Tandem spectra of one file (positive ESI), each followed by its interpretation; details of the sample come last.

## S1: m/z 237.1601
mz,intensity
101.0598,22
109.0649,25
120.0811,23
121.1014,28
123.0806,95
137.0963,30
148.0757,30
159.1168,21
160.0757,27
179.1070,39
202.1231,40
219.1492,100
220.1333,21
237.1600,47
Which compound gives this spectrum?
Composition C13H21N2O2+; not identified further. Estimated probability 0.98. RT 217 s.
Peaks: 237.1600: C13H21N2O2+ precursor; 220.1333: C13H18NO2+ (loss of NH3); 219.1492: C13H19N2O+ (loss of H2O); 202.1231: C13H16NO+ (loss of H2O + NH3); 179.1070: C11H15O2+ (loss of C2H6N2); 160.0757: C10H10NO+ (loss of C3H11NO); 159.1168: C12H15+ (loss of CH6N2O2); 148.0757: C9H10NO+ (loss of C4H11NO); 137.0963: C9H13O+; 123.0806: C8H11O+; 121.1014: C9H13+; 120.0811: C8H10N+; 109.0649: C7H9O+; 101.0598: C5H9O2+

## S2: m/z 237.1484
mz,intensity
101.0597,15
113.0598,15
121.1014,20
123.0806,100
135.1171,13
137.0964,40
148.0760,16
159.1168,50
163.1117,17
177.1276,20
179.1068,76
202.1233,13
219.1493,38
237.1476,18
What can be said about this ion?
Composition C14H21O3+; not identified further. Estimated probability 1.00. RT 218 s.
Peaks: 237.1476: C14H21O3+ precursor; 179.1068: C11H15O2+ (loss of C3H6O); 177.1276: C12H17O+ (loss of C2H4O2); 163.1117: C11H15O+ (loss of C3H6O2); 159.1168: C12H15+ (loss of C2H6O3); 137.0964: C9H13O+; 135.1171: C10H15+; 123.0806: C8H11O+; 121.1014: C9H13+; 113.0598: C6H9O2+; 101.0597: C5H9O2+

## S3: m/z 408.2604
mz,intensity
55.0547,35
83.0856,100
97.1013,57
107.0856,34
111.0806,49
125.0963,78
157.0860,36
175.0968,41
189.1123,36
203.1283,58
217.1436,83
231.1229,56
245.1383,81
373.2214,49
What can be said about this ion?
Likely formula C19H34O8 ([M+NH4]+, ion C19H38NO8+). Estimated probability 0.98. RT 219 s.
Peaks: 373.2214: C19H33O7+ (loss of H2O + NH3); 245.1383: C12H21O5+; 231.1229: C11H19O5+; 217.1436: C11H21O4+; 203.1283: C10H19O4+; 189.1123: C9H17O4+; 175.0968: C8H15O4+; 157.0860: C8H13O3+; 125.0963: C8H13O+; 111.0806: C7H11O+; 107.0856: C8H11+; 97.1013: C7H13+; 83.0856: C6H11+; 55.0547: C4H7+

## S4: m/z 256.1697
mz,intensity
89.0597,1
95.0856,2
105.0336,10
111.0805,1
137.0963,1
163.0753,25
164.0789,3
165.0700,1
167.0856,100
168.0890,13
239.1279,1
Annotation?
Composition C17H22NO+; not identified further. Class: Benzene and substituted derivatives. Estimated probability 1.00. RT 224 s.
Peaks: 167.0856: C13H11+ (loss of C4H11NO); 105.0336: C7H5O+

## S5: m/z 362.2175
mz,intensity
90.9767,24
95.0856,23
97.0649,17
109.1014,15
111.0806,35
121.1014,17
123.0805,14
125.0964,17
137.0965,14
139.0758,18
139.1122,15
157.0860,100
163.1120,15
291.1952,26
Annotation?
Likely formula C17H28O7 ([M+NH4]+, ion C17H32NO7+). Estimated probability 0.91. RT 227 s.
Peaks: 163.1120: C11H15O+; 157.0860: C8H13O3+; 139.1122: C9H15O+; 139.0758: C8H11O2+; 137.0965: C9H13O+; 125.0964: C8H13O+; 123.0805: C8H11O+; 121.1014: C9H13+; 111.0806: C7H11O+; 109.1014: C8H13+; 97.0649: C6H9O+; 95.0856: C7H11+
Possible structures for C17H28O7 [M+NH4]+ (probability): Monic acid A, CC(=CC(=O)O)CC1OCC(CC2OC2C(C)C(C)O)C(O)C1O (0.28); other (0.72)

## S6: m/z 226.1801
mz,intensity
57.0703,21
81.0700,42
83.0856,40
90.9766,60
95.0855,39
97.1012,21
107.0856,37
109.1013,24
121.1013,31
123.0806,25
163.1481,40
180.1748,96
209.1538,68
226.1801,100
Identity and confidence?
Composition C13H24NO2+; not identified further. Estimated probability 0.98. RT 229 s.
Peaks: 226.1801: C13H24NO2+ precursor; 209.1538: C13H21O2+ (loss of NH3); 180.1748: C12H22N+ (loss of CH2O2); 163.1481: C12H19+ (loss of CH5NO2); 123.0806: C8H11O+; 121.1013: C9H13+; 109.1013: C8H13+; 107.0856: C8H11+; 97.1012: C7H13+; 95.0855: C7H11+; 83.0856: C6H11+; 81.0700: C6H9+; 57.0703: C4H9+

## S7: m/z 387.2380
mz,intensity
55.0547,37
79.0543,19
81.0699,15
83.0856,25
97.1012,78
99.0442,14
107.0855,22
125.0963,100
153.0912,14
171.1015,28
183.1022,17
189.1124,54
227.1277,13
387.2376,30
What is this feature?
Composition C20H35O7+; not identified further. Estimated probability 1.00. RT 233 s.
Peaks: 387.2376: C20H35O7+ precursor; 227.1277: C12H19O4+; 189.1124: C9H17O4+; 183.1022: C10H15O3+; 171.1015: C9H15O3+; 153.0912: C9H13O2+; 125.0963: C8H13O+; 107.0855: C8H11+; 99.0442: C5H7O2+; 97.1012: C7H13+; 83.0856: C6H11+; 81.0699: C6H9+; 79.0543: C6H7+; 55.0547: C4H7+

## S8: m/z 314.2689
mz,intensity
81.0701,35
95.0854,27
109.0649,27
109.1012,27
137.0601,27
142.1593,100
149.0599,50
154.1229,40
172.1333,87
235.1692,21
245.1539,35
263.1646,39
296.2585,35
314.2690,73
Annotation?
Composition C18H36NO3+; not identified further. Estimated probability 0.99. RT 236 s.
Peaks: 314.2690: C18H36NO3+ precursor; 296.2585: C18H34NO2+ (loss of H2O); 172.1333: C9H18NO2+; 154.1229: C9H16NO+; 142.1593: C9H20N+; 137.0601: C8H9O2+; 109.1012: C8H13+; 109.0649: C7H9O+; 95.0854: C7H11+; 81.0701: C6H9+

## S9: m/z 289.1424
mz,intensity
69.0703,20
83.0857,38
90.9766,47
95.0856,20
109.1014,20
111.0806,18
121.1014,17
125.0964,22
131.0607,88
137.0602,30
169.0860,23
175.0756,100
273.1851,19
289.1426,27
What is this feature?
Composition C17H21O4+; not identified further. Estimated probability 0.99. RT 238 s.
Peaks: 289.1426: C17H21O4+ precursor; 175.0756: C11H11O2+; 169.0860: C9H13O3+; 137.0602: C8H9O2+; 125.0964: C8H13O+; 121.1014: C9H13+; 111.0806: C7H11O+; 109.1014: C8H13+; 95.0856: C7H11+; 83.0857: C6H11+; 69.0703: C5H9+

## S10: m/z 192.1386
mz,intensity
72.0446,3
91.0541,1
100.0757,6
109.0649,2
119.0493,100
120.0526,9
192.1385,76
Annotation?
Putatively DEET (C12H17NO, [M+H]+): CCN(CC)C(=O)c1cccc(C)c1. Compound class: Benzene and substituted derivatives. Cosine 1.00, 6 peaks. RT 240 s.
Peaks: 192.1385: C12H18NO+ precursor; 119.0493: C8H7O+ (loss of C4H11N); 109.0649: C7H9O+ (loss of C5H9N); 100.0757: C5H10NO+ (loss of C7H8); 91.0541: C7H7+; 72.0446: C3H6NO+

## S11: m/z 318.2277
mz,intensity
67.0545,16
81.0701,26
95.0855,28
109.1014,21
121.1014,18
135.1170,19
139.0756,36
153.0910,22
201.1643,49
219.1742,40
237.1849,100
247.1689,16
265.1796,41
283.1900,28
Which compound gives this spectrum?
Likely formula C16H28O5 ([M+NH4]+, ion C16H32NO5+). Estimated probability 0.97. RT 243 s.
Peaks: 283.1900: C16H27O4+ (loss of H2O + NH3); 265.1796: C16H25O3+ (loss of 2 H2O + NH3); 247.1689: C16H23O2+ (loss of H9NO3); 237.1849: C15H25O2+ (loss of CH7NO3); 219.1742: C15H23O+ (loss of CH9NO4); 201.1643: C15H21+; 153.0910: C9H13O2+; 139.0756: C8H11O2+; 135.1170: C10H15+; 121.1014: C9H13+; 109.1014: C8H13+; 95.0855: C7H11+; 81.0701: C6H9+; 67.0545: C5H7+

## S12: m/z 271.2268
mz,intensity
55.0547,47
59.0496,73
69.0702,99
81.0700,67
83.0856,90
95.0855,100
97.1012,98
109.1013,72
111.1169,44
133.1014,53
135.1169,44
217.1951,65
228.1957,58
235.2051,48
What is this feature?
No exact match. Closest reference: FA 18:2;O ([M+H]+ 297.2424), shifted by -26.0157 (-C2H2). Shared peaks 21, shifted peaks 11. Likely C16H30O3, observed as [M+H]+. The scaffold is a hypothesis. RT 244 s.
Peaks: 235.2051: C16H27O+ (loss of 2 H2O); 217.1951: C16H25+ (loss of 3 H2O); 135.1169: C10H15+; 133.1014: C10H13+; 111.1169: C8H15+; 109.1013: C8H13+; 97.1012: C7H13+; 95.0855: C7H11+; 83.0856: C6H11+; 81.0700: C6H9+; 69.0702: C5H9+; 59.0496: C3H7O+; 55.0547: C4H7+

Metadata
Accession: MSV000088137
